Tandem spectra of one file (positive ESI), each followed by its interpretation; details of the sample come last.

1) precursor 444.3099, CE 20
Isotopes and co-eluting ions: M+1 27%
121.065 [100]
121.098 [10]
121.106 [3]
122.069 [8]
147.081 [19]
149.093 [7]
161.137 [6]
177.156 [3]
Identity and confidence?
The ion is C27H42NO4+. Confidence 0.95. Retention 2.3 min.
Fragment ions: 147.081 C10H11O+ | 121.065 C8H9O+

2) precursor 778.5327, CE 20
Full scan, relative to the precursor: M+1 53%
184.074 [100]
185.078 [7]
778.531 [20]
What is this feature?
Ion C44H77NO8P+, likely [M+H]+ of C44H76NO8P; structure open. Likely class: Glycerophospholipids. Confidence 0.96. Retention 3.6 min.
Fragment ions: 778.531 precursor | 184.074 C5H15NO4P+

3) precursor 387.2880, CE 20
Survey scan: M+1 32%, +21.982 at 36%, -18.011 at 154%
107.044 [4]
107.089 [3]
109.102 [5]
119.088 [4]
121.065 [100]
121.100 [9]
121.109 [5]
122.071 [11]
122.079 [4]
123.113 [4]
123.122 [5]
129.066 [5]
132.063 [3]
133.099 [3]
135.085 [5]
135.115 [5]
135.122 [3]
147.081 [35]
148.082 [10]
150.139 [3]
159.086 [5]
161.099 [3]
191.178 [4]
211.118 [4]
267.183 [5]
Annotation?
The ion is C25H39O3+. Confidence 0.94. Retention 2.3 min.
Fragment ions: 191.178 C14H23+ | 147.081 C10H11O+ | 121.065 C8H9O+

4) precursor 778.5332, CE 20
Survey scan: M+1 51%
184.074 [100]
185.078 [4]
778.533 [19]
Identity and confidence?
Ion C44H77NO8P+, likely [M+H]+ of C44H76NO8P; structure open. Likely class: Glycerophospholipids. Confidence 0.96. Retention 3.6 min.
Fragment ions: 778.533 precursor | 184.074 C5H15NO4P+

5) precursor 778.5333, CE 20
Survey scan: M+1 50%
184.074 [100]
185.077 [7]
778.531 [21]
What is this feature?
Ion C44H77NO8P+, likely [M+H]+ of C44H76NO8P; structure open. Likely class: Glycerophospholipids. Confidence 0.96. Retention 3.6 min.
Fragment ions: 778.531 precursor | 184.074 C5H15NO4P+

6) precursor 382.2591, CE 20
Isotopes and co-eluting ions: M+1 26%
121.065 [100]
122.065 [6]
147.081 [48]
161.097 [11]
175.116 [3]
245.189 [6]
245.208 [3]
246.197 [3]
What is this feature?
Ion C21H36NO5+, likely [M+NH4]+ of C21H32O5; structure open. Likely class: Fatty Acyls. Confidence 0.98. Retention 1.6 min.
Candidates for C21H32O5 [M+NH4]+, with the chance of each: CCCCCC(CC(CCc1cccc(OC)c1)OC(C)=O)OC(C)=O (in silico): 0.07 | CCCCCC(CC(CCc1ccc(OC)cc1)OC(C)=O)OC(C)=O (in silico): 0.03 | something else: 0.90
Fragment ions: 245.189 C17H25O+ | 161.097 C11H13O+ | 147.081 C10H11O+ | 121.065 C8H9O+

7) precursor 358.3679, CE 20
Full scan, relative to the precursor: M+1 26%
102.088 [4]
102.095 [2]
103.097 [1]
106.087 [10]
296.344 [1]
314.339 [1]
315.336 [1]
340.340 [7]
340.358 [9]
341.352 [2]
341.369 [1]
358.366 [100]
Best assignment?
The ion is C22H48NO2+. Confidence 0.98. Retention 2.1 min.
Fragment ions: 358.366 precursor | 340.358 C22H46NO+

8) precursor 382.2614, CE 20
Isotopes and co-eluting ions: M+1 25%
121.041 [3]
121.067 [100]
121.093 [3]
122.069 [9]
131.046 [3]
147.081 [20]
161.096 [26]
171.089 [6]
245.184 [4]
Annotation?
Unknown. Retention 1.7 min.

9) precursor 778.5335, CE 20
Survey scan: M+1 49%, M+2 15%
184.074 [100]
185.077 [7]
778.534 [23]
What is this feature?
Ion C44H77NO8P+, likely [M+H]+ of C44H76NO8P; structure open. Likely class: Glycerophospholipids. Confidence 0.96. Retention 3.6 min.
Fragment ions: 778.534 precursor | 184.074 C5H15NO4P+

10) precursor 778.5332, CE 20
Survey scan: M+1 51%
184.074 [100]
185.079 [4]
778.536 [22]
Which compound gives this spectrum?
Ion C44H77NO8P+, likely [M+H]+ of C44H76NO8P; structure open. Likely class: Glycerophospholipids. Confidence 0.96. Retention 3.6 min.
Fragment ions: 778.536 precursor | 184.074 C5H15NO4P+

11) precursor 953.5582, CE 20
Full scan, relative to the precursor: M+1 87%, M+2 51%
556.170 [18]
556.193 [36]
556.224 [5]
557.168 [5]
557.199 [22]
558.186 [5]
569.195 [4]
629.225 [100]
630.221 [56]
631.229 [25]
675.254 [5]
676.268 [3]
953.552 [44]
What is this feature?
Unknown. Retention 3.5 min.

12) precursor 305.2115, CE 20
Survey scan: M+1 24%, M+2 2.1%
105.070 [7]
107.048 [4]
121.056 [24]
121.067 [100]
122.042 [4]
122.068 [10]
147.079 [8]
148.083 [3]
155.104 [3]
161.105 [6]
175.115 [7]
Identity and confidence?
Unassigned. Retention 1.7 min.

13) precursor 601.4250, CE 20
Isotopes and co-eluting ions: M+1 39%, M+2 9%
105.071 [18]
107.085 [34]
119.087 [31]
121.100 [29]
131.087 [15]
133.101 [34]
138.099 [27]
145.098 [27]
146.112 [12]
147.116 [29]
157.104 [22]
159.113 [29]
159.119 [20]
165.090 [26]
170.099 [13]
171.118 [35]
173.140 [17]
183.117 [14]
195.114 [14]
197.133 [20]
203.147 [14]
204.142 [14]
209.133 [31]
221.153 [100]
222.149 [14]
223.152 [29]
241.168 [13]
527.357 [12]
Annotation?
The ion is C40H57O4+. Likely class: Prenol lipids. Confidence 0.99. Retention 2.7 min.
Fragment ions: 221.153 C14H21O2+ | 209.133 C16H17+ | 197.133 C15H17+ | 183.117 C14H15+ | 171.118 C13H15+ | 165.090 C10H13O2+ | 147.116 C11H15+ | 133.101 C10H13+ | 121.100 C9H13+ | 107.085 C8H11+ | 105.071 C8H9+

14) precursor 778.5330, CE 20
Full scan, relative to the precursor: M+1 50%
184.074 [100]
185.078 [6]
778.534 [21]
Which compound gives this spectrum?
Ion C44H77NO8P+, likely [M+H]+ of C44H76NO8P; structure open. Likely class: Glycerophospholipids. Confidence 0.96. Retention 3.6 min.

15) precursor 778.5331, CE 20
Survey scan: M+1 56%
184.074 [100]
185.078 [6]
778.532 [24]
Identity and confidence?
Ion C44H77NO8P+, likely [M+H]+ of C44H76NO8P; structure open. Likely class: Glycerophospholipids. Confidence 0.96. Retention 3.6 min.
Fragment ions: 778.532 precursor | 184.074 C5H15NO4P+

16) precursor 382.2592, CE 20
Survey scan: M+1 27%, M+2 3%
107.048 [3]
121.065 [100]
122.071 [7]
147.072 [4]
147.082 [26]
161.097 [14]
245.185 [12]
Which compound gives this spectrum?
Ion C21H36NO5+, likely [M+NH4]+ of C21H32O5; structure open. Likely class: Fatty Acyls. Confidence 0.98. Retention 1.6 min.
Candidates for C21H32O5 [M+NH4]+, with the chance of each: CCCCCC(CC(CCc1cccc(OC)c1)OC(C)=O)OC(C)=O (in silico): 0.07 | CCCCCC(CC(CCc1ccc(OC)cc1)OC(C)=O)OC(C)=O (in silico): 0.03 | something else: 0.90
Fragment ions: 161.097 C11H13O+ | 147.082 C10H11O+ | 121.065 C8H9O+

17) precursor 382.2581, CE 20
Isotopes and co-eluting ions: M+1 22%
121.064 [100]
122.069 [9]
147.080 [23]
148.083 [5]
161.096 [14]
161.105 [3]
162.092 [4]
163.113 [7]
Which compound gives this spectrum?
Ion C21H36NO5+, likely [M+NH4]+ of C21H32O5; structure open. Likely class: Fatty Acyls. Confidence 0.98. Retention 1.6 min.
Candidates for C21H32O5 [M+NH4]+, with the chance of each: CCCCCC(CC(CCc1cccc(OC)c1)OC(C)=O)OC(C)=O (in silico): 0.07 | CCCCCC(CC(CCc1ccc(OC)cc1)OC(C)=O)OC(C)=O (in silico): 0.03 | something else: 0.90
Fragment ions: 161.096 C11H13O+ | 147.080 C10H11O+ | 121.064 C8H9O+

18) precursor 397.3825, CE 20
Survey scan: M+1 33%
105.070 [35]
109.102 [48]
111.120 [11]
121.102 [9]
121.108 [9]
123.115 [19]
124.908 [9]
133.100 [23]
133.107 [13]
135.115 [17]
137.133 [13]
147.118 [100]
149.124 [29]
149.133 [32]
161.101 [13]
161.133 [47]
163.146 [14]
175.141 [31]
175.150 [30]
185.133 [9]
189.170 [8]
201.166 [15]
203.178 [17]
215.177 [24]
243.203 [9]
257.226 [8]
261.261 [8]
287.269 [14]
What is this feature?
The ion is C29H49+. Confidence 0.91. Retention 3.4 min.
Fragment ions: 257.226 C19H29+ | 203.178 C15H23+ | 185.133 C14H17+ | 161.133 C12H17+ | 149.133 C11H17+ | 147.118 C11H15+ | 137.133 C10H17+ | 121.102 C9H13+ | 109.102 C8H13+ | 105.070 C8H9+

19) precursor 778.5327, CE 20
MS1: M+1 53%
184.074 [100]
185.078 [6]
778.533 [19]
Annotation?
Ion C44H77NO8P+, likely [M+H]+ of C44H76NO8P; structure open. Likely class: Glycerophospholipids. Confidence 0.96. Retention 3.6 min.
Fragment ions: 778.533 precursor | 184.074 C5H15NO4P+

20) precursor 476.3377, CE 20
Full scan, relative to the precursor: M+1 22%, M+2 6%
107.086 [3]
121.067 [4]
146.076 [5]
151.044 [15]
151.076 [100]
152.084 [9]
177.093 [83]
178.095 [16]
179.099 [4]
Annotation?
No annotation. Retention 2.2 min.

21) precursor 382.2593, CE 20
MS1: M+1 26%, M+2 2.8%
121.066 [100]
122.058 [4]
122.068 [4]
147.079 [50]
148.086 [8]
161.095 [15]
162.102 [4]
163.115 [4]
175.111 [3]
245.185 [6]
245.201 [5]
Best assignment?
Ion C21H36NO5+, likely [M+NH4]+ of C21H32O5; structure open. Likely class: Fatty Acyls. Confidence 0.98. Retention 1.7 min.
Candidates for C21H32O5 [M+NH4]+, with the chance of each: CCCCCC(CC(CCc1cccc(OC)c1)OC(C)=O)OC(C)=O (in silico): 0.07 | CCCCCC(CC(CCc1ccc(OC)cc1)OC(C)=O)OC(C)=O (in silico): 0.03 | something else: 0.90
Fragment ions: 147.079 C10H11O+ | 121.066 C8H9O+

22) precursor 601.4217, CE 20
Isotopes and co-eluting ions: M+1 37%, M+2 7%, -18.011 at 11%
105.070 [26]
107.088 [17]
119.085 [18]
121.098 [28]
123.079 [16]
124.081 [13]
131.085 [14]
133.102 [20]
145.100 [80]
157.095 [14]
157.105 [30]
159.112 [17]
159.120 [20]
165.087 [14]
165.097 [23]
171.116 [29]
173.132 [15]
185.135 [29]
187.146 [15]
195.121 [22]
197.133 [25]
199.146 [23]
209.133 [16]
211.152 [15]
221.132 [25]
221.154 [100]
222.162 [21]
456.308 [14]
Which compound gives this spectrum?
The ion is C40H57O4+. Likely class: Prenol lipids. Confidence 0.91. Retention 2.7 min.
Fragment ions: 222.162 C14H22O2+• | 221.154 C14H21O2+ | 221.132 C17H17+ | 209.133 C16H17+ | 197.133 C15H17+ | 173.132 C13H17+ | 171.116 C13H15+ | 145.100 C11H13+ | 133.102 C10H13+ | 131.085 C10H11+ | 119.085 C9H11+ | 105.070 C8H9+

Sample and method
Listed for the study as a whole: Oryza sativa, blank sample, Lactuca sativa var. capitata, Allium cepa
MS platform: Waters Xevo G2 Q-Tof
Run details: organism: Zingiber officinale; tissue: leaf, stem
Title: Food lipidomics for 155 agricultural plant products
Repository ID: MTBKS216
